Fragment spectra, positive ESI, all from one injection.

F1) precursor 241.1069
strong (>30%): 123.1169 [C9H15+] 149.0962 [C10H13O+] 177.0911 [C11H13O2+] 195.1017 [C11H15O3+]
medium (5-30%): 81.0701 [C6H9+] 105.0699 [C8H9+] 109.0649 [C7H9O+] 121.1013 [C9H13+] 137.0597 [C8H9O2+] 139.1118 [C9H15O+] 151.1118 [C10H15O+] 167.1068 [C10H15O2+] 223.0968 [C12H15O4+] 241.1073 [precursor]
weak (<5%): 93.0699 [C7H9+] 107.0856 [C8H11+] 135.0806 [C9H11O+] 179.1072 [C11H15O2+]
Interpretation: Likely formula C12H16O5 ([M+H]+, ion C12H17O5+). Retention time: 54 s.

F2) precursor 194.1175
strong (>30%): 135.0441 [C8H7O2+] 194.1177 [precursor]
medium (5-30%): 108.9612 141.9706 142.9784 170.9734
weak (<5%): 107.0493 [C7H7O+] 111.9683 129.9789 152.9512 170.9433
Interpretation: Ion formula C11H16NO2+; adduct and structure open. Retention time: 108 s.
Possible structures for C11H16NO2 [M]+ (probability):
(4-carboxyphenyl)methyl-trimethylazanium, C[N+](C)(C)Cc1ccc(C(=O)O)cc1, p=49%
not listed, p=51%

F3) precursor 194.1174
strong (>30%): 135.0440 [C8H7O2+] 194.1176 [precursor]
medium (5-30%): 111.9683 129.9793 141.9704 170.9733
weak (<5%): 107.0493 [C7H7O+] 108.9613 142.9784 170.9434
Interpretation: Ion formula C11H16NO2+; adduct and structure open. Retention time: 139 s.
Possible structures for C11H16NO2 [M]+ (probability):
(4-carboxyphenyl)methyl-trimethylazanium, C[N+](C)(C)Cc1ccc(C(=O)O)cc1, p=49%
not listed, p=51%

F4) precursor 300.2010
strong (>30%): 89.0597 [C4H9O2+ (piece *CCOCCO)] 133.0859 [C6H13O3+ (piece *CCOCCOCCO)] 283.1746 [C12H27O7+]
medium (5-30%): 177.1122 253.8817
Interpretation: Hexaethylene glycol, OCCOCCOCCOCCOCCOCCO; C12H26O7, [M+NH4]+. No standard was run. Likely class: Organooxygen compounds. Retention time: 150 s.
Possible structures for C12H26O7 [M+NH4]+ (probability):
Hexaethylene glycol, OCCOCCOCCOCCOCCOCCO, p=94%
not listed, p=6%

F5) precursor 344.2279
strong (>30%): 89.0598 [C4H9O2+ (piece *CCOCCO)] 133.0860 [C6H13O3+ (piece *CCOCCOCCO)] 327.2013 [C14H31O8+]
medium (5-30%): 177.1120 [C8H17O4+ (piece *CCOCCOCCOCCO)] 194.9409
Interpretation: heptaethylene glycol, OCCOCCOCCOCCOCCOCCOCCO; C14H30O8, [M+NH4]+. No standard was run. Retention time: 159 s.
Possible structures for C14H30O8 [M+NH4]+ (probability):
heptaethylene glycol, OCCOCCOCCOCCOCCOCCOCCO, p=95%
not listed, p=5%

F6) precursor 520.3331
strong (>30%): 89.0598 [C4H9O2+ (piece *CCOCCO)] 133.0860 [C6H13O3+ (piece *CCOCCOCCO)]
medium (5-30%): 87.0442 [C4H7O2+] 177.1122 [C8H17O4+ (piece *CCOCCOCCOCCO)] 503.3069 [C22H47O12+]
weak (<5%): 221.1387 [C10H21O5+ (piece *CCOCCOCCOCCOCCO)]
Interpretation: undecaethylene glycol, C22H46O12, [M+NH4]+, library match (level 2). SMILES OCCOCCOCCOCCOCCOCCOCCOCCOCCOCCOCCO. Retention time: 184 s.

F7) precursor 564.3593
strong (>30%): 89.0598 [C4H9O2+] 133.0860 [C6H13O3+]
medium (5-30%): 87.0443 [C4H7O2+] 177.1127 [C8H17O4+] 547.3312 [C24H51O13+]
Interpretation: Level 3: C24H50O13 | [M+NH4]+ | dodecaethylene glycol or isomer | OCCOCCOCCOCCOCCOCCOCCOCCOCCOCCOCCOCCO. Retention time: 190 s.

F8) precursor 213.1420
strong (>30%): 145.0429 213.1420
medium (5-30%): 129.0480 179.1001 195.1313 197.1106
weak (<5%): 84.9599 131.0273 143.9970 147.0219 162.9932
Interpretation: Unknown. Retention time: 207 s.

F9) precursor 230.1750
strong (>30%): 212.1647 [C12H22NO2+]
medium (5-30%): 83.0857 [C6H11+] 93.0700 [C7H9+] 149.1326 [C11H17+] 166.1592 [C11H20N+] 167.1433 [C11H19O+] 184.1701 [C11H22NO+] 194.1540 [C12H20NO+]
Interpretation: Likely formula C12H23NO3 ([M+H]+, ion C12H24NO3+). Likely class: Fatty Acyls. Retention time: 260 s.
Possible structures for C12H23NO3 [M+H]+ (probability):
12-amino-12-oxododecanoic acid, NC(=O)CCCCCCCCCCC(=O)O (in silico), p=21%
not listed, p=79%

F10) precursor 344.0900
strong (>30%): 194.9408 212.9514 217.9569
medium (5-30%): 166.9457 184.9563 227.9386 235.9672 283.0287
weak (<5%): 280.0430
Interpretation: No annotation. Retention time: 269 s.

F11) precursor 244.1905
strong (>30%): 226.1804 [C13H24NO2+]
medium (5-30%): 81.0700 [C6H9+] 83.0857 [C6H11+] 95.0856 [C7H11+] 107.0856 [C8H11+] 163.1483 [C12H19+] 180.1748 [C12H22N+] 181.1587 [C12H21O+]
weak (<5%): 97.1013 [C7H13+] 121.1013 [C9H13+] 173.1326 [C13H17+] 198.1853 [C12H24NO+] 208.1697 [C13H22NO+]
Interpretation: Likely formula C13H25NO3 ([M+H]+, ion C13H26NO3+). Likely class: Fatty Acyls. Retention time: 281 s.
Possible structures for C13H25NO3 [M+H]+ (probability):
13-amino-13-oxotridecanoic acid, NC(=O)CCCCCCCCCCCC(=O)O (in silico), p=21%
not listed, p=79%

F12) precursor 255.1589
strong (>30%): 195.1380 [C12H19O2+]
medium (5-30%): 109.1012 [C8H13+] 139.0753 [C8H11O2+] 149.1326 [C11H17+] 151.1482 [C11H19+] 167.1431 [C11H19O+] 255.1588 [precursor]
weak (<5%): 95.0855 [C7H11+] 137.0963 [C9H13O+]
Interpretation: Ion formula C14H23O4+; adduct and structure open. Retention time: 318 s.

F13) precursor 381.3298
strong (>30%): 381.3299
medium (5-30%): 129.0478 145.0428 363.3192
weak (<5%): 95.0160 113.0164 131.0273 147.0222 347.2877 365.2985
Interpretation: Unknown. Retention time: 320 s.

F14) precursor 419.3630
strong (>30%): 105.0699 [C8H9+] 384.3264 [C26H42NO+]
medium (5-30%): 117.0700 [C9H9+] 131.0853 [C10H11+] 145.1012 [C11H13+] 355.2981 [C25H39O+] 401.3526 [C26H45N2O+]
weak (<5%): 81.0700 [C6H9+]
Interpretation: Likely formula C26H46N2O2 ([M+H]+, ion C26H47N2O2+). Retention time: 330 s.

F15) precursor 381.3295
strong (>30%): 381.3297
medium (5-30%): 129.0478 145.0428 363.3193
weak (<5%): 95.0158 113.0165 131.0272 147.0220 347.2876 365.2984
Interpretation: Unknown. Retention time: 340 s.

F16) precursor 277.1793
strong (>30%): 147.0440 [C9H7O2+] 165.0547 [C9H9O3+] 221.1174 [C13H17O3+]
medium (5-30%): 203.1066 [C13H15O2+]
weak (<5%): 259.1690 [C17H23O2+]
Interpretation: Ion formula C17H25O3+; adduct and structure open. Retention time: 344 s.

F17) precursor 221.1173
strong (>30%): 147.0441 [C9H7O2+] 165.0548 [C9H9O3+] 175.0759 [C11H11O2+]
medium (5-30%): 147.0804 [C10H11O+] 198.0198 203.0701 203.1069 [C13H15O2+] 221.1150 [precursor]
weak (<5%): 95.0855 [C7H11+]
Interpretation: Ion formula C13H17O3+; adduct and structure open. Retention time: 345 s.

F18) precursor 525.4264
strong (>30%): 507.4161 [C30H55N2O4+] 525.4265 [precursor]
medium (5-30%): 171.0140 271.1290 [C12H19N2O5+] 439.3170 [C24H43N2O5+] 509.3951 [C29H53N2O5+]
Interpretation: C30H57N2O5+ fits the precursor and fragments; [M+H]+ of C30H56N2O5. Structure not assigned. Retention time: 354 s.

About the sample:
MS platform: Q Exactive
Sample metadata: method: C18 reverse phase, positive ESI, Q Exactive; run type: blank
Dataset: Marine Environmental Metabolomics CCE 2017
